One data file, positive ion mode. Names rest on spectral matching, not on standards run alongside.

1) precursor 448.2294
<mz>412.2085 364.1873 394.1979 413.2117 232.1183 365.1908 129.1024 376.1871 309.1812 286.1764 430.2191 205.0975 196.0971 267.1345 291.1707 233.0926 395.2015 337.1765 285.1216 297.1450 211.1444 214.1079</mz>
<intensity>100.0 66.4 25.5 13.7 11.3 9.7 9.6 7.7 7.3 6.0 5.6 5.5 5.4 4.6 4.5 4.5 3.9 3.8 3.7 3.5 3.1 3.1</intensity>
<assignment>"C19H30N3O7+ (loss of 2 H2O)" "C18H26N3O5+ (loss of CH8O4)" "C19H28N3O6+ (loss of 3 H2O)" "" "C10H18NO5+" "" "" "C19H26N3O5+ (loss of H8O4)" "C16H25N2O4+ (loss of C3H9NO5)" "C13H24N3O4+ (loss of C6H10O5)" "C19H32N3O8+ (loss of H2O)" "C11H13N2O2+" "C10H14NO3+" "C13H19N2O4+ (loss of C6H15NO5)" "C16H23N2O3+ (loss of C3H11NO6)" "C12H13N2O3+" "" "" "" "" "" ""</assignment>
Interpretation: Ion C19H34N3O9+, likely [M+H]+ of C19H33N3O9; structure open. Class: Carboxylic acids and derivatives. Estimated probability 0.96. Eluted at 1.2 min.

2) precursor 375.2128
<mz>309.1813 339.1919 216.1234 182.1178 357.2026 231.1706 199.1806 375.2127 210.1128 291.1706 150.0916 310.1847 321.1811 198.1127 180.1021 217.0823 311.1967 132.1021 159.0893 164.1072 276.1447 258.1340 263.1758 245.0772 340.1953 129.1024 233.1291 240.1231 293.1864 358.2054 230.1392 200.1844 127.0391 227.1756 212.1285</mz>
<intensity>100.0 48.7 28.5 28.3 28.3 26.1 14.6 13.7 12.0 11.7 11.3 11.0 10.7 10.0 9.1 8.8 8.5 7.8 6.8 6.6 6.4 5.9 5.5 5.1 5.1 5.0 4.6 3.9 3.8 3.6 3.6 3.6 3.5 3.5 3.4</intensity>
<assignment>"C16H25N2O4+ (loss of CH6O3)" "C17H27N2O5+ (loss of 2 H2O)" "C10H18NO4+ (loss of C7H13NO3)" "C10H16NO2+ (loss of C7H15NO5)" "C17H29N2O6+ (loss of H2O)" "C11H23N2O3+ (loss of C6H8O4)" "C11H23N2O+ (loss of C6H8O6)" "precursor" "C11H16NO3+ (loss of C6H15NO4)" "C16H23N2O3+ (loss of CH8O4)" "C9H12NO+" "" "C17H25N2O4+ (loss of 3 H2O)" "C10H16NO3+ (loss of C7H15NO4)" "C10H14NO2+ (loss of C7H17NO5)" "C8H13N2O5+ (loss of C9H18O2)" "C16H27N2O4+ (loss of CH2O2 + H2O)" "C6H14NO2+" "" "C10H14NO+" "C12H22NO6+ (loss of C5H9NO)" "C12H20NO5+ (loss of C5H11NO2)" "C15H23N2O2+ (loss of C2H8O5)" "C9H13N2O6+ (loss of C8H18O)" "" "" "" "" "" "" "" "" "" "" ""</assignment>
Interpretation: Ion C17H31N2O7+, likely [M+H]+ of C17H30N2O7; structure open. Estimated probability 0.80. Eluted at 1.1 min.

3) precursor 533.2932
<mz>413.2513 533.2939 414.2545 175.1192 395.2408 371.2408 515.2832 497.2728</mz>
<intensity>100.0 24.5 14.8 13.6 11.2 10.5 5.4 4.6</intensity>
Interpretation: No confident match or formula. Eluted at 1.1 min.

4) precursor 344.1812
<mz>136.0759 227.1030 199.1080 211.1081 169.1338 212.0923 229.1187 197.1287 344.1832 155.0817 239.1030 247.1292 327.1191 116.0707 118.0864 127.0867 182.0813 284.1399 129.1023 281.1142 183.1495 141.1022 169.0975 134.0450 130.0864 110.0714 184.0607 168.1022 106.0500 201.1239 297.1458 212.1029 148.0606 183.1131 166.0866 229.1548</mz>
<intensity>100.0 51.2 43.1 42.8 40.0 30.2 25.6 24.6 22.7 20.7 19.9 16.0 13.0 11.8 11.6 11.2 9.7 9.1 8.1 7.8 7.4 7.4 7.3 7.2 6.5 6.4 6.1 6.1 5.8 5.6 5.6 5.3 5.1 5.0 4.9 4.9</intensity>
<assignment>"C8H10NO+" "C10H15N2O4+ (loss of C5H11NO2)" "C9H15N2O3+ (loss of C6H11NO3)" "C10H15N2O3+ (loss of C5H11NO3)" "C9H17N2O+ (loss of C6H9NO5)" "C10H14NO4+ (loss of C5H12N2O2)" "C10H17N2O4+ (loss of C5H9NO2)" "C10H17N2O2+ (loss of C5H9NO4)" "precursor" "C7H11N2O2+ (loss of C8H15NO4)" "C11H15N2O4+ (loss of C4H11NO2)" "C10H19N2O5+ (loss of C5H7NO)" "" "C5H10NO2+" "C5H12NO2+" "C6H11N2O+" "C9H12NO3+ (loss of C6H14N2O3)" "" "" "C13H17N2O5+ (loss of C2H9NO)" "C10H19N2O+ (loss of C5H7NO5)" "C7H13N2O+" "C8H13N2O2+ (loss of C7H13NO4)" "C4H8NO4+" "C6H12NO2+" "C5H8N3+" "C8H10NO4+ (loss of C7H16N2O2)" "C9H14NO2+ (loss of C6H12N2O4)" "C3H8NO3+" "C9H17N2O3+ (loss of C6H9NO3)" "C14H21N2O5+ (loss of CH5NO)" "C9H14N3O3+ (loss of C6H12O3)" "C5H10NO4+ (loss of C10H16N2O2)" "C9H15N2O2+ (loss of C6H11NO4)" "C9H12NO2+ (loss of C6H14N2O4)" "C11H21N2O3+ (loss of C4H5NO3)"</assignment>
Interpretation: Ion C15H26N3O6+, likely [M+H]+ of C15H25N3O6; structure open. Estimated probability 0.96. Eluted at 1.2 min.

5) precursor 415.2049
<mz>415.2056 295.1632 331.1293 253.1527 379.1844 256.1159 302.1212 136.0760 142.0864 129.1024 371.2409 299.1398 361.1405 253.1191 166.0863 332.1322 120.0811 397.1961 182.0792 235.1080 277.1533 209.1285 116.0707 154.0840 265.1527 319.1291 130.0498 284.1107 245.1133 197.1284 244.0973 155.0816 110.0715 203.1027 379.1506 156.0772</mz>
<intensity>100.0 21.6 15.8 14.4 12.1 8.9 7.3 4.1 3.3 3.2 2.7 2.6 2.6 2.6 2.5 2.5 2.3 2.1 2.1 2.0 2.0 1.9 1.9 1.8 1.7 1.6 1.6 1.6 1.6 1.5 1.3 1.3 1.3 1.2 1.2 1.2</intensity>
<assignment>"precursor" "C13H24N2NaO4+ (loss of C4H8O4)" "" "C11H22N2NaO3+ (loss of C6H10O5)" "" "C10H19NNaO5+ (loss of C7H13NO3)" "C11H21NNaO7+ (loss of C6H11NO)" "C8H10NO+" "C7H12NO2+" "" "" "" "" "" "C9H12NO2+" "" "" "C17H30N2NaO7+ (loss of H2O)" "C7H13NNaO3+" "" "C13H22N2NaO3+ (loss of C4H10O5)" "C11H17N2O2+" "C5H10NO2+" "C6H13NNaO2+" "C12H22N2NaO3+ (loss of C5H10O5)" "" "C5H8NO3+" "C11H19NNaO6+ (loss of C6H13NO2)" "C10H17N2O5+ (loss of C7H15NaO3)" "C10H17N2O2+" "C14H14NO3+ (loss of C3H18NNaO5)" "C7H11N2O2+" "" "C8H15N2O4+" "" ""</assignment>
Interpretation: Ion C17H32N2NaO8+, likely [M+Na]+ of C17H32N2O8; structure open. Class: Carboxylic acids and derivatives. Estimated probability 0.90. Eluted at 1.2 min.

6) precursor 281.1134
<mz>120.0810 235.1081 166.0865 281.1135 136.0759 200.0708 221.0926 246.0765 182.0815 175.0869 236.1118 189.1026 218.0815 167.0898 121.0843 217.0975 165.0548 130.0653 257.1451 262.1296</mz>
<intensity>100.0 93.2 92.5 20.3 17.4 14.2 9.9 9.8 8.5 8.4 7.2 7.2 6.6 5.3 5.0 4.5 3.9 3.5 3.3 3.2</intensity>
<assignment>"" "C12H15N2O3+ (loss of CH2O2)" "C9H12NO2+ (loss of C4H5NO3)" "precursor" "" "C12H10NO2+ (loss of CH7NO3)" "C11H13N2O3+ (loss of C2H4O2)" "C13H12NO4+ (loss of H2O + NH3)" "" "C10H11N2O+ (loss of C3H6O4)" "" "C11H13N2O+ (loss of C2H4O4)" "C12H12NO3+ (loss of CH5NO2)" "" "" "C12H13N2O2+ (loss of CH2O2 + H2O)" "" "C9H8N+ (loss of C4H9NO5)" "" ""</assignment>
Interpretation: [M+H]+ of C13H16N2O5. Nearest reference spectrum Asp-Phe, NC(CC(=O)O)C(O)=NC(Cc1ccccc1)C(=O)O; the fit is partial, so an isomer is as likely. (Carboxylic acids and derivatives). Eluted at 1.1 min.

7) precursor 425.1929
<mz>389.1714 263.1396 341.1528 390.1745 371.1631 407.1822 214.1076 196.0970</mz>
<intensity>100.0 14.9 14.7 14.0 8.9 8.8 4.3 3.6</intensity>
<assignment>"C20H25N2O6+ (loss of 2 H2O)" "C14H19N2O3+ (loss of C6H10O5)" "" "" "" "C20H27N2O7+ (loss of H2O)" "C10H16NO4+" ""</assignment>
Interpretation: Ion C20H29N2O8+, likely [M+H]+ of C20H28N2O8; structure open. Class: Carboxylic acids and derivatives. Estimated probability 0.95. Eluted at 1.2 min.
Candidates for C20H28N2O8 [M+H]+, with the chance of each: O=C(O)C(Cc1ccccc1)NC(=O)C1CCCN1CC(=O)C(O)C(O)C(O)CO (in silico), p=0.07 | O=C(O)C(Cc1ccccc1)NC(=O)C1CCCN1CC1(O)OC(CO)C(O)C1O (in silico), p=0.06 | none of these, p=0.87

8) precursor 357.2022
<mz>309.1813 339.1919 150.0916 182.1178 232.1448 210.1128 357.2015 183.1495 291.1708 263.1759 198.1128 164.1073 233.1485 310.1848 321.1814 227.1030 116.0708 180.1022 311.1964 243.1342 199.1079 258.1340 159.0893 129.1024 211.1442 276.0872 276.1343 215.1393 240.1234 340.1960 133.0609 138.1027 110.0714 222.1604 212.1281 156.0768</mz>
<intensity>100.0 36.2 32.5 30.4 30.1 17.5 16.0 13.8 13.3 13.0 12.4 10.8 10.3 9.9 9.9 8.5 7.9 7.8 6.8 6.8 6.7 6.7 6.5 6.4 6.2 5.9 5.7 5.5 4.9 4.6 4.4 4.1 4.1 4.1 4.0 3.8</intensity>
<assignment>"C16H25N2O4+ (loss of CH4O2)" "C17H27N2O5+ (loss of H2O)" "C9H12NO+" "C10H16NO2+ (loss of C7H13NO4)" "" "C11H16NO3+ (loss of C6H13NO3)" "precursor" "C10H19N2O+ (loss of C7H10O5)" "C16H23N2O3+ (loss of CH6O3)" "C15H23N2O2+ (loss of C2H6O4)" "C10H16NO3+ (loss of C7H13NO3)" "C10H14NO+ (loss of C7H15NO5)" "" "" "C17H25N2O4+ (loss of 2 H2O)" "C10H15N2O4+ (loss of C7H14O2)" "C5H10NO2+" "C10H14NO2+ (loss of C7H15NO4)" "C16H27N2O4+ (loss of CH2O2)" "C11H19N2O4+ (loss of C6H10O2)" "C9H15N2O3+ (loss of C8H14O3)" "C12H20NO5+ (loss of C5H9NO)" "" "" "C11H19N2O2+ (loss of C6H10O4)" "" "" "C10H19N2O3+ (loss of C7H10O3)" "C12H18NO4+ (loss of C5H11NO2)" "" "C4H9N2O3+" "" "" "" "C11H18NO3+ (loss of C6H11NO3)" ""</assignment>
Interpretation: Ion formula C17H29N2O6+; adduct and structure open. Class: Carboxylic acids and derivatives. Estimated probability 0.98. Eluted at 1.1 min.

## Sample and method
Instrument: Q Exactive
Preparation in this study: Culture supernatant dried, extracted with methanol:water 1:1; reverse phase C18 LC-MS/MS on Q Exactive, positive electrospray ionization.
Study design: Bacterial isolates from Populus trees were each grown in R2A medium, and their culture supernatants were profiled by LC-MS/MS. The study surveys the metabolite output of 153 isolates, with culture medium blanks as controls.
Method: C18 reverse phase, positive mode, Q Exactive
Run type: medium control
Extract: methanol-water (1:1)
Title: Populus trees 153 microbial isolates
MassIVE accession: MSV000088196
